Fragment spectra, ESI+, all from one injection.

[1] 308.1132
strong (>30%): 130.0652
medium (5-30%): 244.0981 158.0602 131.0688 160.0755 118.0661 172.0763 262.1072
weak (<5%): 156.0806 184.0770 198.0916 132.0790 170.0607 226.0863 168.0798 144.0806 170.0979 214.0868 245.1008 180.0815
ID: Likely formula C15H17NO6 ([M+H]+, ion C15H18NO6+). Confidence 0.98. Retention time: 3.0 min.
Peaks: 118.0661 C8H8N+ (C7H10O6 lost) | 130.0652 C9H8N+ (C6H10O6 lost) | 156.0806 C11H10N+ (C4H8O6 lost) | 158.0602 C10H8NO+ (C5H10O5 lost) | 160.0755 C10H10NO+ (C5H8O5 lost) | 172.0763 C11H10NO+ (C4H8O5 lost) | 262.1072 C14H16NO4+ (CH2O2 lost)

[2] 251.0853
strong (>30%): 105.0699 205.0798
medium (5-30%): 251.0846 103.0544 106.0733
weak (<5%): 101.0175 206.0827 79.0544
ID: Likely formula C12H14N2O2S ([M+H]+, ion C12H15N2O2S+). Class: Carboxylic acids and derivatives. Confidence 0.98. Retention time: 3.1 min.
Peaks: 103.0544 C8H7+ (C4H8N2O2S lost) | 105.0699 C8H9+ (C4H6N2O2S lost) | 205.0798 C11H13N2S+ (CH2O2 lost) | 251.0846 C12H15N2O2S+ (precursor)
Ranked candidates for C12H14N2O2S [M+H]+: 0.18 O=C(O)C1CSC(NCCc2ccccc2)=N1 (in silico) | 0.82 none of these

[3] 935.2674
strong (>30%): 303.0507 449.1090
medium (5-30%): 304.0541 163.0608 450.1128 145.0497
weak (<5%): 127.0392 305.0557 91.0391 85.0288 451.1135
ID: Composition C39H51O26+; not identified further. Class: Flavonoids. Confidence 0.99. Retention time: 3.1 min.
Peaks: 145.0497 C6H9O4+ | 163.0608 C6H11O5+ | 303.0507 C15H11O7+ | 449.1090 C21H21O11+

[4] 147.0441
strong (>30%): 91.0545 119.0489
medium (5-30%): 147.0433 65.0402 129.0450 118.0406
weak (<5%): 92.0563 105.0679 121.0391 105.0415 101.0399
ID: Composition C9H7O2+; not identified further. Confidence 1.00. Retention time: 3.3 min.
Peaks: 91.0545 C7H7+ (C2O2 lost) | 119.0489 C8H7O+ (CO lost) | 147.0433 C9H7O2+ (precursor)

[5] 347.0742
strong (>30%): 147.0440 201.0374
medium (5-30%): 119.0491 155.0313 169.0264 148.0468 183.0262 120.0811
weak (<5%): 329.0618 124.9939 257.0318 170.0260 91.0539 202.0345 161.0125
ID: Likely formula C15H16O8 ([M+Na]+, ion C15H16NaO8+). Class: Cinnamic acids and derivatives. Confidence 0.98. Retention time: 3.3 min.
Peaks: 119.0491 C8H7O+ | 147.0440 C9H7O2+ | 155.0313 C5H8NaO4+ (C10H8O4 lost) | 169.0264 C9H6NaO2+ (C6H10O6 lost) | 183.0262 C6H8NaO5+ (C9H8O3 lost) | 201.0374 C6H10NaO6+ (C9H6O2 lost)

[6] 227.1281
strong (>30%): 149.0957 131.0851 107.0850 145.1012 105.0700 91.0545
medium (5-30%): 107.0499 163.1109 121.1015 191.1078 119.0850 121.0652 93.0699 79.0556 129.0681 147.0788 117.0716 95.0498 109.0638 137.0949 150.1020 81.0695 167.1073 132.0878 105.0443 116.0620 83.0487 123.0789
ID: Level 2: 12-hydroxyjasmonic acid | C12H18O4 | [M+H]+ | O=C(O)CC1CCC(=O)C1CC=CCCO. Retention time: 3.3 min.
Peaks: 81.0695 C6H9+ (C6H10O4 lost) | 83.0487 C5H7O+ (C7H12O3 lost) | 91.0545 C7H7+ (C5H12O4 lost) | 93.0699 C7H9+ (C5H10O4 lost) | 95.0498 C6H7O+ (C6H12O3 lost) | 105.0700 C8H9+ (C4H10O4 lost) | 107.0499 C7H7O+ (C5H12O3 lost) | 107.0850 C8H11+ (C4H8O4 lost) | 119.0850 C9H11+ (C3H8O4 lost) | 121.0652 C8H9O+ (C4H10O3 lost) | 121.1015 C9H13+ (C3H6O4 lost) | 131.0851 C10H11+ (C2H8O4 lost) | 145.1012 C11H13+ (CH6O4 lost) | 149.0957 C10H13O+ (C2H6O3 lost) | 167.1073 C10H15O2+ (C2H4O2 lost) | 191.1078 C12H15O2+ (2 H2O lost)

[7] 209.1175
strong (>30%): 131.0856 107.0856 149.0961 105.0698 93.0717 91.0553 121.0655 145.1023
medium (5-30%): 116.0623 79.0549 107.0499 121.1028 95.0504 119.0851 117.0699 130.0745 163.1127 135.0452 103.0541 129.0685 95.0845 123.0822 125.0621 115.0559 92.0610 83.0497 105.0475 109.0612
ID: Composition C12H17O3+; not identified further. Confidence 1.00. Retention time: 3.3 min.
Peaks: 79.0549 C6H7+ (C6H10O3 lost) | 83.0497 C5H7O+ (C7H10O2 lost) | 91.0553 C7H7+ (C5H10O3 lost) | 103.0541 C8H7+ (C4H10O3 lost) | 105.0698 C8H9+ (C4H8O3 lost) | 107.0499 C7H7O+ (C5H10O2 lost) | 107.0856 C8H11+ (C4H6O3 lost) | 116.0623 C9H8+• | 117.0699 C9H9+ (C3H8O3 lost) | 119.0851 C9H11+ (C3H6O3 lost) | 121.0655 C8H9O+ (C4H8O2 lost) | 131.0856 C10H11+ (C2H6O3 lost) | 135.0452 C8H7O2+ (C4H10O lost) | 149.0961 C10H13O+ (C2H4O2 lost) | 163.1127 C11H15O+ (CH2O2 lost)

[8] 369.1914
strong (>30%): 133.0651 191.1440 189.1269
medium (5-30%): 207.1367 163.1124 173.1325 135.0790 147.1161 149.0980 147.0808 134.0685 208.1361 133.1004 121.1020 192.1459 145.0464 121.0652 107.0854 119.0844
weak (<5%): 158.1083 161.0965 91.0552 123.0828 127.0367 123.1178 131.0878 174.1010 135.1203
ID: Composition C19H29O7+; not identified further. Confidence 0.93. Retention time: 3.4 min.
Peaks: 91.0552 C7H7+ | 107.0854 C8H11+ | 121.0652 C8H9O+ | 121.1020 C9H13+ | 123.1178 C9H15+ | 133.0651 C9H9O+ | 133.1004 C10H13+ | 147.0808 C10H11O+ | 147.1161 C11H15+ | 161.0965 C11H13O+ | 163.1124 C11H15O+ | 173.1325 C13H17+ (C6H12O7 lost) | 189.1269 C13H17O+ (C6H12O6 lost) | 191.1440 C13H19O+ (C6H10O6 lost)

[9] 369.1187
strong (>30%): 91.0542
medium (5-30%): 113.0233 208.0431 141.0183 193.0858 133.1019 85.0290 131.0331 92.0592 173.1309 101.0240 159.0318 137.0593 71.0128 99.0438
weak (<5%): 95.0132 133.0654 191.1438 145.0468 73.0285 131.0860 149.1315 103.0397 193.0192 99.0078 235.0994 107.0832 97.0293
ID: Composition C17H21O9+; not identified further. Class: Organooxygen compounds. Confidence 0.98. Retention time: 3.4 min.
Peaks: 71.0128 C3H3O2+ | 73.0285 C3H5O2+ | 85.0290 C4H5O2+ | 91.0542 C7H7+ | 95.0132 C5H3O2+ | 99.0438 C5H7O2+ | 101.0240 C4H5O3+ | 103.0397 C4H7O3+ | 113.0233 C5H5O3+ | 131.0331 C5H7O4+ | 131.0860 C10H11+ | 133.0654 C9H9O+ | 133.1019 C10H13+ | 137.0593 C8H9O2+ | 141.0183 C6H5O4+ | 191.1438 C13H19O+ (C4H2O8 lost) | 193.0858 C11H13O3+ (C6H8O6 lost)

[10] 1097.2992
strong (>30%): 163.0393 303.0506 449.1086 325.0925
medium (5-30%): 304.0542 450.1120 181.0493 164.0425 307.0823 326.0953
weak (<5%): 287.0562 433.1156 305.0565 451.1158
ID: Composition C48H57O29+; not identified further. Confidence 1.00. Retention time: 3.5 min.
Peaks: 163.0393 C9H7O3+ | 181.0493 C9H9O4+ | 303.0506 C15H11O7+ | 307.0823 C15H15O7+ | 325.0925 C15H17O8+ | 449.1086 C21H21O11+

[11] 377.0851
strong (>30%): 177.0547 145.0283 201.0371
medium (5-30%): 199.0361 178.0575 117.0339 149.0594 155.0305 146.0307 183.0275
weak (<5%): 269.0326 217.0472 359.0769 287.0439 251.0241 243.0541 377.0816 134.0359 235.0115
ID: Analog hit: 4-Feruloylquinic acid | COc1cc(C=CC(=O)OC2C(O)CC(O)(C(=O)O)CC2O)ccc1O | [M+Na]+ | delta -14.0157 | -CH2. (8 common, 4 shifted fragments) So [M+Na]+ of C16H18O9. The scaffold is a hypothesis. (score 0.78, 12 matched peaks). Retention time: 3.5 min.
Peaks: 117.0339 C8H5O+ | 145.0283 C9H5O2+ | 149.0594 C9H9O2+ | 177.0547 C10H9O3+ | 183.0275 C6H8NaO5+ (C10H10O4 lost) | 199.0361 C10H8NaO3+ (C6H10O6 lost) | 201.0371 C6H10NaO6+ (C10H8O3 lost) | 217.0472 C10H10NaO4+ (C6H8O5 lost) | 377.0816 C16H18NaO9+ (precursor)

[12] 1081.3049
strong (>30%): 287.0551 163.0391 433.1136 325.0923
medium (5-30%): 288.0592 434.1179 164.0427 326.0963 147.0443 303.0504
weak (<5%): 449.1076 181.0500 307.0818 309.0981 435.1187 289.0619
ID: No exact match. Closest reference: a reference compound, CC1OC(OC2C(Oc3c(-c4ccc(O)cc4)oc4cc(OC5OC(CO)C(O)C(OC6OC(CO)C(O)C(O)C6O)C5OC(=O)C=Cc5ccc(O)cc5)cc(O)c4c3=O)OC(CO)C(O)C2O)C(O)C(O)C1O ([M+H]+ 1065.3082), shifted by +15.9949 (+O). 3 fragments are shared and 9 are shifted. Ion C48H57O28+, neutral C48H56O28. Probably an extra oxygen (hydroxylated or oxidized form); the site is not known. The formula is firmer than the structure. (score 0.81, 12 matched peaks). Retention time: 3.6 min.
Peaks: 147.0443 C9H7O2+ | 163.0391 C9H7O3+ | 181.0500 C9H9O4+ | 287.0551 C15H11O6+ | 303.0504 C15H11O7+ | 307.0818 C15H15O7+ | 309.0981 C15H17O7+ | 325.0923 C15H17O8+ | 449.1076 C21H21O11+

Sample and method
Source given for the study: food metagenome
Instrument: maXis
Material: Watercress_raw
Method: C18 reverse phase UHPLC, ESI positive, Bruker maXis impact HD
Food category: food_source_plant
Setting: solid material, frozen
Extract: ethanol-water (19:1)
Data set: GFOP - Food - Beverage - Data set 1
